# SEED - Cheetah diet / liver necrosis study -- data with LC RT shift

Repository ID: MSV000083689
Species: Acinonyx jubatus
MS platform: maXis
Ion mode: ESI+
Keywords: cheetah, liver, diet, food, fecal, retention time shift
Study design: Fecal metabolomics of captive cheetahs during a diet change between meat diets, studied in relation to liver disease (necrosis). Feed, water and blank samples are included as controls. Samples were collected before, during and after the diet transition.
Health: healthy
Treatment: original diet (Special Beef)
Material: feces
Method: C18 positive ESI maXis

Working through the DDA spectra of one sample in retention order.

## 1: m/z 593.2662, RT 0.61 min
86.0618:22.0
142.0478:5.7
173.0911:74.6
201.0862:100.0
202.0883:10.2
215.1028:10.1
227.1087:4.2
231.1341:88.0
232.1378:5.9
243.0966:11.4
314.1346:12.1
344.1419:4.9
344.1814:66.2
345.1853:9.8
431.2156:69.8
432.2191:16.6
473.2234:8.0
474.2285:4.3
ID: Likely formula C24H40N4O13 ([M+H]+, ion C24H41N4O13+). Class: Carboxylic acids and derivatives. (p = 0.93).
Assigned peaks: m/z 173.0911 C7H13N2O3+ | m/z 201.0862 C8H13N2O4+ | m/z 215.1028 C9H15N2O4+ | m/z 231.1341 C10H19N2O4+ | m/z 243.0966 C10H15N2O5+ | m/z 314.1346 C13H20N3O6+ | m/z 344.1814 C15H26N3O6+ | m/z 431.2156 C23H31N2O6+ | m/z 474.2285 C17H36N3O12+
Ranked candidates for C24H40N4O13 [M+H]+: CC(C)C(NC(=O)C1CC(O)CN1C(=O)C1CC(O)CN1C(=O)C(N)COC1OC(CO)C(O)C(O)C1O)C(=O)O (in silico) (0.14) | not listed (0.86)

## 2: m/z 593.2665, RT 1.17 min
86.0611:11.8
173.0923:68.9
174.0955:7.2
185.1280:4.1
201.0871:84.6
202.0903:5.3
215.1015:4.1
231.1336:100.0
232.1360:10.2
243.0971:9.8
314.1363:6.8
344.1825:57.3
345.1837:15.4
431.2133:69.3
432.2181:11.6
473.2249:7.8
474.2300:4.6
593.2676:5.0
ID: Likely formula C24H40N4O13 ([M+H]+, ion C24H41N4O13+). Class: Carboxylic acids and derivatives. (p = 0.93).
Assigned peaks: m/z 173.0923 C7H13N2O3+ | m/z 185.1280 C9H17N2O2+ | m/z 201.0871 C8H13N2O4+ | m/z 215.1015 C9H15N2O4+ | m/z 231.1336 C10H19N2O4+ | m/z 243.0971 C10H15N2O5+ | m/z 431.2133 C18H31N4O8+ | m/z 473.2249 C20H33N4O9+ | m/z 474.2300 C17H36N3O12+ | m/z 593.2676 C24H41N4O13+ (precursor)
Ranked candidates for C24H40N4O13 [M+H]+: CC(C)C(NC(=O)C1CC(O)CN1C(=O)C1CC(O)CN1C(=O)C(N)COC1OC(CO)C(O)C(O)C1O)C(=O)O (in silico) (0.14) | not listed (0.86)

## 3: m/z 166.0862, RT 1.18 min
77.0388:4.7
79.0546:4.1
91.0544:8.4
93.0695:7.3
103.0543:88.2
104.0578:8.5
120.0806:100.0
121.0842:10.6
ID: C9H11NO2, seen as [M+H]+. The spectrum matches Phenylalanine, NC(Cc1ccccc1)C(=O)O (MSI level 2).
Assigned peaks: m/z 79.0546 C6H7+ (piece *c1ccccc1) | m/z 91.0544 C7H7+ benzyl/tropylium | m/z 93.0695 C7H9+ (piece *Cc1ccccc1) | m/z 103.0543 C8H7+ | m/z 120.0806 C8H10N+ phenylalanine immonium

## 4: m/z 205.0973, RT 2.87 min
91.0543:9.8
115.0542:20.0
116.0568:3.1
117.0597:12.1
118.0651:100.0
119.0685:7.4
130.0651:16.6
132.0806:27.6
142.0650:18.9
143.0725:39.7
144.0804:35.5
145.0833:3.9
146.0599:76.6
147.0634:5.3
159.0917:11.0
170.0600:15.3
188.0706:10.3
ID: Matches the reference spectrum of Tryptophan. Formula C11H12N2O2, ion [M+H]+, structure c12ccccc1[nH]cc2CC(N)C(=O)O.
Assigned peaks: m/z 91.0543 C7H7+ | m/z 115.0542 C9H7+ | m/z 118.0651 C8H8N+ (piece *c1c[nH]c2ccccc12) | m/z 130.0651 C9H8N+ indolylmethyl (quinolinium) | m/z 132.0806 C9H10N+ (piece *Cc1c[nH]c2ccccc12) | m/z 142.0650 C10H8N+ | m/z 143.0725 C10H9N+• | m/z 144.0804 C10H10N+ | m/z 146.0599 C9H8NO+ | m/z 159.0917 C10H11N2+ tryptophan immonium | m/z 170.0600 C11H8NO+ | m/z 188.0706 C11H10NO2+

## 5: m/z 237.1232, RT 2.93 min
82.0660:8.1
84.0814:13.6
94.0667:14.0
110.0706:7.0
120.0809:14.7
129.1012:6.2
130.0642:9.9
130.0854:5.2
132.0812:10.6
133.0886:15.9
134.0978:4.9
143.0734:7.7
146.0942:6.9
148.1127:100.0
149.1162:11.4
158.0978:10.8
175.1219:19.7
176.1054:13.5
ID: Ion formula C12H17N2O3+; adduct and structure open. (p = 0.99).
Assigned peaks: m/z 82.0660 C5H8N+ | m/z 84.0814 C5H10N+ | m/z 120.0809 C8H10N+ | m/z 129.1012 C6H13N2O+ | m/z 130.0642 C9H8N+ | m/z 130.0854 C6H12NO2+ | m/z 132.0812 C9H10N+ | m/z 148.1127 C10H14N+ | m/z 175.1219 C11H15N2+

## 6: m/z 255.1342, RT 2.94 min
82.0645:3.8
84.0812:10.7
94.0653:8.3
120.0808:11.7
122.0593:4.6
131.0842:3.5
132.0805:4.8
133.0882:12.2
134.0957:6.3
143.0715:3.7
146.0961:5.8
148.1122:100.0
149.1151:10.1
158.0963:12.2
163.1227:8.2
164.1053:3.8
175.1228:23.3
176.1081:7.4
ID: Likely formula C12H18N2O4 ([M+H]+, ion C12H19N2O4+). (p = 0.90).
Assigned peaks: m/z 84.0812 C5H10N+ | m/z 94.0653 C6H8N+ | m/z 120.0808 C8H10N+ | m/z 122.0593 C7H8NO+ | m/z 132.0805 C9H10N+ | m/z 133.0882 C9H11N+• | m/z 134.0957 C9H12N+ | m/z 146.0961 C10H12N+ | m/z 148.1122 C10H14N+ | m/z 158.0963 C11H12N+ | m/z 163.1227 C10H15N2+ | m/z 175.1228 C11H15N2+
Ranked candidates for C12H18N2O4 [M+H]+: pyrraline, NC(CCCCn1c(C=O)ccc1CO)C(=O)O (0.30) | not listed (0.70)

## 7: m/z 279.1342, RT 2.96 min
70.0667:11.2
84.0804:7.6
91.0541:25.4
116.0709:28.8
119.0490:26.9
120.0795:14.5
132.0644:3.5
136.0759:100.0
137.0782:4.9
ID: [M+H]+ of C14H18N2O4. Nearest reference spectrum tyrosyl-proline, NC(Cc1ccc(O)cc1)C(=O)N1CCCC1C(=O)O; the fit is partial, so an isomer is as likely. Compound class: Organic acids and derivatives > Carboxylic acids and derivatives.
Assigned peaks: m/z 84.0804 C5H10N+ | m/z 91.0541 C7H7+ | m/z 116.0709 C5H10NO2+ | m/z 119.0490 C8H7O+ | m/z 136.0759 C8H10NO+

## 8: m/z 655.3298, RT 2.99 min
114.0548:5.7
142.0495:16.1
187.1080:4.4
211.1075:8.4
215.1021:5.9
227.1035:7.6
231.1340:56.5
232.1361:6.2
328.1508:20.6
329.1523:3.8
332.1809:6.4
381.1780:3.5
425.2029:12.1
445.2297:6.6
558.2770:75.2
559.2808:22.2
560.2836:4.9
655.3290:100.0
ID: Likely formula C29H46N6O11 ([M+H]+, ion C29H47N6O11+). Class: Carboxylic acids and derivatives. (p = 0.96).
Assigned peaks: m/z 114.0548 C5H8NO2+ | m/z 142.0495 C6H8NO3+ | m/z 187.1080 C8H15N2O3+ | m/z 211.1075 C10H15N2O3+ | m/z 215.1021 C9H15N2O4+ | m/z 227.1035 C11H11N6+ | m/z 328.1508 C14H22N3O6+ | m/z 332.1809 C14H26N3O6+ | m/z 445.2297 C19H33N4O8+ | m/z 558.2770 C24H40N5O10+ | m/z 655.3290 C29H47N6O11+ (precursor)
Ranked candidates for C29H46N6O11 [M+H]+: CC(C)C(NC(=O)C1CC(O)CN1C(=O)C(NC(=O)C1CC(O)CN1C(=O)C1CC(O)CN1C(=O)C1CCCN1)C(C)O)C(=O)O (in silico) (0.16) | not listed (0.84)

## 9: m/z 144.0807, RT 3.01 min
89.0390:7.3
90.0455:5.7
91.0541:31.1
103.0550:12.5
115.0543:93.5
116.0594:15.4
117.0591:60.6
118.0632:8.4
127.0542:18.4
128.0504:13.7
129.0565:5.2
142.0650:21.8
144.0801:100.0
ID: Ion formula C10H10N+; adduct and structure open. (p = 1.00).
Assigned peaks: m/z 89.0390 C7H5+ | m/z 91.0541 C7H7+ | m/z 103.0550 C8H7+ | m/z 115.0543 C9H7+ | m/z 127.0542 C10H7+ | m/z 144.0801 C10H10N+ (precursor)

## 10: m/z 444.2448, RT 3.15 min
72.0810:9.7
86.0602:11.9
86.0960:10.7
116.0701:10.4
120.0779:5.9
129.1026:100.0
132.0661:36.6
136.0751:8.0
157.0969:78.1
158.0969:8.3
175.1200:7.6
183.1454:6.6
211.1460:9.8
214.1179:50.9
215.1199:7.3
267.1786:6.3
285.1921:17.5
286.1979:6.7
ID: Likely formula C19H33N5O7 ([M+H]+, ion C19H34N5O7+). Class: Carboxylic acids and derivatives. (p = 0.95).
Assigned peaks: m/z 72.0810 C4H10N+ | m/z 86.0602 C4H8NO+ | m/z 86.0960 C5H12N+ | m/z 116.0701 C5H10NO2+ | m/z 129.1026 C6H13N2O+ | m/z 132.0661 C5H10NO3+ | m/z 136.0751 C8H10NO+ | m/z 157.0969 C7H13N2O2+ | m/z 158.0969 C11H12N+ | m/z 214.1179 C9H16N3O3+ | m/z 285.1921 C13H25N4O3+
Ranked candidates for C19H33N5O7 [M+H]+: CC(C)C(NC(=O)CN)C(=O)NCC(=O)NC(C(=O)N1CC(O)CC1C(=O)O)C(C)C (in silico) (0.18) | not listed (0.82)

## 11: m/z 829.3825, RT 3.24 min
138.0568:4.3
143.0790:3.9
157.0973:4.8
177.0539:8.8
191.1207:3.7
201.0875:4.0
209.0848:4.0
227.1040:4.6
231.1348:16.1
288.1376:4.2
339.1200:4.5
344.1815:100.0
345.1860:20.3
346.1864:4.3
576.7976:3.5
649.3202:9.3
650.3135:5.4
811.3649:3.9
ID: Not annotated.

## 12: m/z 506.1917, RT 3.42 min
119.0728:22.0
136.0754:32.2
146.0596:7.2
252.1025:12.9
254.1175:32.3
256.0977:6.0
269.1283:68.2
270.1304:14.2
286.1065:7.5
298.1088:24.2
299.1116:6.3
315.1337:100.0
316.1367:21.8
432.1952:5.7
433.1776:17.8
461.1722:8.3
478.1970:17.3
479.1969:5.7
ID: Likely formula C27H27N3O7 ([M+H]+, ion C27H28N3O7+). Class: Carboxylic acids and derivatives. (p = 0.99).
Assigned peaks: m/z 119.0728 C8H9N+• | m/z 136.0754 C8H10NO+ | m/z 146.0596 C9H8NO+ | m/z 252.1025 C16H14NO2+ | m/z 254.1175 C16H16NO2+ | m/z 256.0977 C15H14NO3+ | m/z 269.1283 C16H17N2O2+ | m/z 286.1065 C16H16NO4+ | m/z 298.1088 C20H14N2O+• | m/z 315.1337 C17H19N2O4+ | m/z 461.1722 C26H25N2O6+ | m/z 478.1970 C26H28N3O6+
Ranked candidates for C27H27N3O7 [M+H]+: NC1Cc2ccc(O)c(c2)Oc2ccc(cc2)CC(C(=O)O)NC(=O)C(Cc2ccc(O)cc2)NC1=O (in silico) (0.14) | NC1Cc2ccc(cc2)Oc2cc(ccc2O)CC(C(=O)O)N=C(O)C(Cc2ccc(O)cc2)N=C1O (in silico) (0.03) | not listed (0.83)

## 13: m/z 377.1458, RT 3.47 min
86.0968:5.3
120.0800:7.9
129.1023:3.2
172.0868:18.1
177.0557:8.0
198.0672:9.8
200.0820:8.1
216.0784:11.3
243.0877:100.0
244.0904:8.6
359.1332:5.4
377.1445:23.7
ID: [M+H]+ of C17H20N4O6. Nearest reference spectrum Riboflavin, Cc1cc2nc3c(=O)[nH]c(=O)nc-3n(CC(O)C(O)C(O)CO)c2cc1C; the fit is partial, so an isomer is as likely.
Assigned peaks: m/z 172.0868 C10H10N3+ | m/z 200.0820 C11H10N3O+ | m/z 243.0877 C12H11N4O2+ | m/z 359.1332 C17H19N4O5+ | m/z 377.1445 C17H21N4O6+ (precursor)

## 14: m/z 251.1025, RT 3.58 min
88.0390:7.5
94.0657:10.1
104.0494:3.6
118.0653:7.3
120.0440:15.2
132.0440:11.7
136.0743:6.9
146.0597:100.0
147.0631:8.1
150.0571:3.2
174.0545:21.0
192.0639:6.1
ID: [M+H]+ of C12H14N2O4; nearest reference CC(=O)NC(CC(=O)c1ccccc1N)C(=O)O, or a close isomer.
Assigned peaks: m/z 88.0390 C3H6NO2+ | m/z 94.0657 C6H8N+ | m/z 104.0494 C7H6N+ | m/z 120.0440 C7H6NO+ | m/z 132.0440 C8H6NO+ | m/z 146.0597 C9H8NO+ | m/z 174.0545 C10H8NO2+

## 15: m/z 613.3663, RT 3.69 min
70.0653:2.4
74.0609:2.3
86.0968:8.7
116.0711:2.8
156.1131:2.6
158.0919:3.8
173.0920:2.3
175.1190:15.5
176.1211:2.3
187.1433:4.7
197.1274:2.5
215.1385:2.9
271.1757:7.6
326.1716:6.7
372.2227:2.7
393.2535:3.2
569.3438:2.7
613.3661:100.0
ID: Likely formula C27H48N8O8 ([M+H]+, ion C27H49N8O8+). Class: Polypeptides. (p = 0.93).
Assigned peaks: m/z 70.0653 C4H8N+ | m/z 74.0609 C3H8NO+ | m/z 86.0968 C5H12N+ | m/z 116.0711 C5H10NO2+ | m/z 156.1131 C7H14N3O+ | m/z 158.0919 C6H12N3O2+ | m/z 173.0920 C7H13N2O3+ | m/z 175.1190 C6H15N4O2+ | m/z 187.1433 C9H19N2O2+ | m/z 197.1274 C10H17N2O2+ | m/z 215.1385 C10H19N2O3+ | m/z 271.1757 C12H23N4O3+ | m/z 613.3661 C27H49N8O8+ (precursor)

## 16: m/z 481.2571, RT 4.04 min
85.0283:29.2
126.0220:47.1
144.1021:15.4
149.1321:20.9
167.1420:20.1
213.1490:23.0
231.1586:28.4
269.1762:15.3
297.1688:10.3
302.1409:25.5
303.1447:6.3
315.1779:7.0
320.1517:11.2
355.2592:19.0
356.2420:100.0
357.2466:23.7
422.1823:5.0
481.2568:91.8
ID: Likely formula C21H40N2O8S ([M+H]+, ion C21H41N2O8S+). (p = 0.96).
Assigned peaks: m/z 85.0283 C4H5O2+ | m/z 126.0220 C2H8NO3S+ | m/z 144.1021 C7H14NO2+ | m/z 149.1321 C11H17+ | m/z 167.1420 C11H19O+ | m/z 213.1490 C12H21O3+ | m/z 231.1586 C12H23O4+ | m/z 269.1762 C18H23NO+• | m/z 297.1688 C16H25O5+ | m/z 302.1409 C14H24NO4S+ | m/z 315.1779 C20H27OS+ | m/z 320.1517 C14H26NO5S+ | m/z 355.2592 C19H35N2O4+ | m/z 356.2420 C19H34NO5+ | m/z 422.1823 C18H32NO8S+ | m/z 481.2568 C21H41N2O8S+ (precursor)
Ranked candidates for C21H40N2O8S [M+H]+: C[N+](C)(C)CC(CC(=O)[O-])OC(=O)CCCCCCCCCCC(=O)NCCS(=O)(=O)O (in silico) (0.22) | not listed (0.78)

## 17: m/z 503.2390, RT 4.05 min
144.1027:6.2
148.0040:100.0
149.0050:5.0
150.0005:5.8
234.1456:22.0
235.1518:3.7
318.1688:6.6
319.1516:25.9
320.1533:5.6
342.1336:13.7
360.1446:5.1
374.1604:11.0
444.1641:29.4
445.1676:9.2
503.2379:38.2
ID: Likely formula C21H40N2O8S ([M+Na]+, ion C21H40N2NaO8S+). Class: Fatty Acyls. (p = 0.95).
Assigned peaks: m/z 144.1027 C7H14NO2+ | m/z 148.0040 C2H7NNaO3S+ | m/z 234.1456 C12H21NNaO2+ | m/z 342.1336 C14H25NNaO5S+ | m/z 360.1446 C14H27NNaO6S+ | m/z 374.1604 C15H29NNaO6S+ | m/z 444.1641 C18H31NNaO8S+ | m/z 503.2379 C21H40N2NaO8S+ (precursor)
Ranked candidates for C21H40N2O8S [M+Na]+: C[N+](C)(C)CC(CC(=O)[O-])OC(=O)CCCCCCCCCCC(=O)NCCS(=O)(=O)O (in silico) (0.22) | not listed (0.78)

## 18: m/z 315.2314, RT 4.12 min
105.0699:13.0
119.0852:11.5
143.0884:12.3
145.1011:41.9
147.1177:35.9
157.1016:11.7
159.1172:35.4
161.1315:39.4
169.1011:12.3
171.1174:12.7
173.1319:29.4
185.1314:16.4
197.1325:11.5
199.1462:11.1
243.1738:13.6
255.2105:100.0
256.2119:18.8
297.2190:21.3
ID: Ion formula C21H31O2+; adduct and structure open. Class: Steroids and steroid derivatives. (p = 1.00).
Assigned peaks: m/z 105.0699 C8H9+ | m/z 119.0852 C9H11+ | m/z 145.1011 C11H13+ | m/z 147.1177 C11H15+ | m/z 157.1016 C12H13+ | m/z 159.1172 C12H15+ | m/z 161.1315 C12H17+ | m/z 169.1011 C13H13+ | m/z 171.1174 C13H15+ | m/z 173.1319 C13H17+ | m/z 185.1314 C14H17+ | m/z 197.1325 C15H17+ | m/z 243.1738 C17H23O+ | m/z 255.2105 C19H27+
Ranked candidates: 17alpha-hydroxypregnenolone, CC(=O)C1(O)CCC2C3CC=C4CC(O)CCC4(C)C3CCC21C as [M+H-H2O]+ (0.30) | 5beta-pregn-11-ene-3,20-dione, CC(=O)C1CCC2C3CCC4CC(=O)CCC4(C)C3C=CC12C as [M+H]+ (0.10) | not listed (0.60)

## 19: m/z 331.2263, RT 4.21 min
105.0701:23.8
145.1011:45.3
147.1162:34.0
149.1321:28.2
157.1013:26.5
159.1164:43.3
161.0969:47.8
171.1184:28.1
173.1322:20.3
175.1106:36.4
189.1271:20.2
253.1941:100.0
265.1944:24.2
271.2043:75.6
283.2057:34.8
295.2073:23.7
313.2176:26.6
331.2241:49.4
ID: Ion formula C21H31O3+; adduct and structure open. (p = 1.00).
Assigned peaks: m/z 105.0701 C8H9+ | m/z 145.1011 C11H13+ | m/z 147.1162 C11H15+ | m/z 149.1321 C11H17+ | m/z 157.1013 C12H13+ | m/z 159.1164 C12H15+ | m/z 161.0969 C11H13O+ | m/z 173.1322 C13H17+ | m/z 189.1271 C13H17O+ | m/z 253.1941 C19H25+ | m/z 265.1944 C20H25+ | m/z 271.2043 C19H27O+ | m/z 283.2057 C20H27O+ | m/z 331.2241 C21H31O3+ (precursor)
Ranked candidates for C21H30O3 [M+H]+: CC(=O)OC1CCC2(C)C(CCC3C4=CCC(=O)C4(C)CCC32)C1 (0.11) | CC(=O)OC1CCC2(C)C(CCC3C4=CC(=O)CC4(C)CCC32)C1 (0.07) | CC(=O)OC1CCC2(C)C(CCC3C4CCC(=O)C(C)=C4CC32)C1 (0.05) | CC(=O)OC1CCC2(C)C3=CC(=O)C4(C)CCCC4C3CCC2C1 (0.04) | not listed (0.73)

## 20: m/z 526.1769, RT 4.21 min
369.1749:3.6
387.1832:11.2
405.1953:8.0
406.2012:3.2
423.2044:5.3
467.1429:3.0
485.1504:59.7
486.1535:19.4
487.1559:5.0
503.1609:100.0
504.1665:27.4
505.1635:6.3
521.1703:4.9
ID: No confident match or formula.

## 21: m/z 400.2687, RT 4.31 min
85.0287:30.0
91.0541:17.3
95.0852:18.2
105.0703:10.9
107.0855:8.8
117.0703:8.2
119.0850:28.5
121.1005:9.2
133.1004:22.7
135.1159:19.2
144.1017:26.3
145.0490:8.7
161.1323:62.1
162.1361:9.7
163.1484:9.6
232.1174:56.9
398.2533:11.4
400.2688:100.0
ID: [M+H]+ of CAR 14:2;O2, C21H37NO6 (rule-based lipid annotation).
Assigned peaks: m/z 85.0287 C4H5O2+ | m/z 91.0541 C7H7+ | m/z 95.0852 C7H11+ | m/z 105.0703 C8H9+ | m/z 107.0855 C8H11+ | m/z 117.0703 C9H9+ | m/z 119.0850 C9H11+ | m/z 121.1005 C9H13+ | m/z 133.1004 C10H13+ | m/z 135.1159 C10H15+ | m/z 144.1017 C7H14NO2+ | m/z 145.0490 C6H9O4+ | m/z 161.1323 C12H17+ | m/z 163.1484 C12H19+ | m/z 232.1174 C10H18NO5+ | m/z 400.2688 C21H38NO6+ (precursor)

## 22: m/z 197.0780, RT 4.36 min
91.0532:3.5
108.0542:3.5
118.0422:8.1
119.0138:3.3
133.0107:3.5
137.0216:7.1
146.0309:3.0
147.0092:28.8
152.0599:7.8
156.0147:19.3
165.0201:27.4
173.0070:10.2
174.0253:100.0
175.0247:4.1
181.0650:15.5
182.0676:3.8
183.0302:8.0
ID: No confident match or formula.

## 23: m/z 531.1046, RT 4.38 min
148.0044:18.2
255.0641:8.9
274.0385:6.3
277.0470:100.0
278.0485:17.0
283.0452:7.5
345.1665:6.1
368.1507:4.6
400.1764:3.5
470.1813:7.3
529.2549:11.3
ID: Ion formula C30H20NaO8+; adduct and structure open. (p = 0.94).
Assigned peaks: m/z 255.0641 C15H11O4+ | m/z 277.0470 C15H10NaO4+ | m/z 283.0452 C12H11O8+

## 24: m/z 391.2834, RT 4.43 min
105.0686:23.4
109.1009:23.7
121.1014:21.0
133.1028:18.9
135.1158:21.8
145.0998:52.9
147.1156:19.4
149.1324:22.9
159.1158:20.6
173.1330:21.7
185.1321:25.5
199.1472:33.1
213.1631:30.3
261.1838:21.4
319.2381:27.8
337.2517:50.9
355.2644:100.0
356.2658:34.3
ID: Ion formula C24H39O4+; adduct and structure open. Class: Steroids and steroid derivatives. (p = 1.00).
Assigned peaks: m/z 109.1009 C8H13+ | m/z 121.1014 C9H13+ | m/z 135.1158 C10H15+ | m/z 149.1324 C11H17+ | m/z 159.1158 C12H15+ | m/z 173.1330 C13H17+ | m/z 185.1321 C14H17+ | m/z 199.1472 C15H19+ | m/z 213.1631 C16H21+ | m/z 261.1838 C17H25O2+ | m/z 337.2517 C24H33O+ | m/z 355.2644 C24H35O2+
Ranked candidates: Muricholic acid, CC(CCC(=O)O)C1CCC2C3C(O)C(O)C4CC(O)CCC4(C)C3CCC12C as [M+H-H2O]+ (0.04) | CC(CCC(=O)O)C1CCC2C3CC(=O)C4CC(O)CCC4(C)C3CCC12C as [M+H]+ (0.04) | Apocholic acid, CC(CCC(=O)O)C1CCC2=C3CCC4CC(O)CCC4(C)C3CC(O)C21C as [M+H]+ (0.03) | not listed (0.89)

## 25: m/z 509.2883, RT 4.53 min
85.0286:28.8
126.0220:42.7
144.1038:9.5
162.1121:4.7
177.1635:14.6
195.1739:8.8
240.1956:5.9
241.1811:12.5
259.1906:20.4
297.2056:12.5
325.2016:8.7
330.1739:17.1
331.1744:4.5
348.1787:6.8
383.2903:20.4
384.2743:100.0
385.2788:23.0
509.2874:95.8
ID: Likely formula C23H44N2O8S ([M+H]+, ion C23H45N2O8S+). (p = 0.95).
Assigned peaks: m/z 85.0286 C4H5O2+ | m/z 126.0220 C2H8NO3S+ | m/z 162.1121 C7H16NO3+ | m/z 177.1635 C13H21+ | m/z 195.1739 C13H23O+ | m/z 240.1956 C14H26NO2+ | m/z 259.1906 C14H27O4+ | m/z 297.2056 C17H29O4+ | m/z 325.2016 C18H29O5+ | m/z 330.1739 C16H28NO4S+ | m/z 383.2903 C21H39N2O4+ | m/z 384.2743 C21H38NO5+ | m/z 509.2874 C23H45N2O8S+ (precursor)
Ranked candidates for C23H44N2O8S [M+H]+: C[N+](C)(C)CC(CC(=O)[O-])OC(=O)CCCCCCCCCCCCC(=O)NCCS(=O)(=O)O (in silico) (0.22) | not listed (0.78)

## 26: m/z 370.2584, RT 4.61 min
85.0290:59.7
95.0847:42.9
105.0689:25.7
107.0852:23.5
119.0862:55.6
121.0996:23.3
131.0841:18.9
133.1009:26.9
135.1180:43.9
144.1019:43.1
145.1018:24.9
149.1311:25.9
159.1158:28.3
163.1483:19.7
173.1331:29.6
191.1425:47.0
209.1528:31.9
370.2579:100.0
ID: Lipid: CAR 13:2;O (C20H35NO5, [M+H]+).
Assigned peaks: m/z 85.0290 C4H5O2+ | m/z 95.0847 C7H11+ | m/z 105.0689 C8H9+ | m/z 107.0852 C8H11+ | m/z 119.0862 C9H11+ | m/z 133.1009 C10H13+ | m/z 144.1019 C7H14NO2+ | m/z 145.1018 C11H13+ | m/z 159.1158 C12H15+ | m/z 163.1483 C12H19+ | m/z 173.1331 C13H17+ | m/z 191.1425 C13H19O+ | m/z 209.1528 C13H21O2+ | m/z 370.2579 C20H36NO5+ (precursor)

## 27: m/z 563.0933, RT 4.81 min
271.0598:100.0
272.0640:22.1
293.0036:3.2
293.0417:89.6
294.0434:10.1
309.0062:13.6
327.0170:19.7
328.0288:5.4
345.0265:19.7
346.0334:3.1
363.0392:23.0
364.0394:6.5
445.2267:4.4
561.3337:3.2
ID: Ion formula C30H20NaO10+; adduct and structure open. Class: Isoflavonoids. (p = 0.99).
Assigned peaks: m/z 271.0598 C15H11O5+ | m/z 293.0417 C15H10NaO5+

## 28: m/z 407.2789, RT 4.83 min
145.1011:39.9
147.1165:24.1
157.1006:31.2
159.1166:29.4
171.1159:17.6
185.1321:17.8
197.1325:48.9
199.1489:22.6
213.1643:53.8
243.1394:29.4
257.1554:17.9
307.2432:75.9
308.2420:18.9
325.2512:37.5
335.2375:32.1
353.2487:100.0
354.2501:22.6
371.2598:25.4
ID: 3-alpha-7-beta-12-keto, C24H38O5, [M+H]+, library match (level 2). SMILES CC(CCC(=O)O)C1CCC2C3C(O)CC4CC(O)CCC4(C)C3CC(=O)C12C. Class: Steroids and steroid derivatives.
Assigned peaks: m/z 145.1011 C11H13+ | m/z 147.1165 C11H15+ | m/z 157.1006 C12H13+ | m/z 159.1166 C12H15+ | m/z 171.1159 C13H15+ | m/z 185.1321 C14H17+ | m/z 197.1325 C15H17+ | m/z 199.1489 C15H19+ | m/z 213.1643 C16H21+ | m/z 307.2432 C23H31+ | m/z 325.2512 C23H33O+ | m/z 335.2375 C24H31O+ | m/z 353.2487 C24H33O2+

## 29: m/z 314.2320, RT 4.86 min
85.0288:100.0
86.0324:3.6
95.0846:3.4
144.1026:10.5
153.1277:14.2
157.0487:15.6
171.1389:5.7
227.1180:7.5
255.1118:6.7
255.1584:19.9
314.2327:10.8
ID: Level 3: CAR 10:1 | C17H31NO4 | [M+H]+.
Assigned peaks: m/z 85.0288 C4H5O2+ | m/z 144.1026 C7H14NO2+ | m/z 153.1277 C10H17O+ | m/z 157.0487 C7H9O4+ | m/z 255.1584 C14H23O4+ | m/z 314.2327 C17H32NO4+ (precursor)
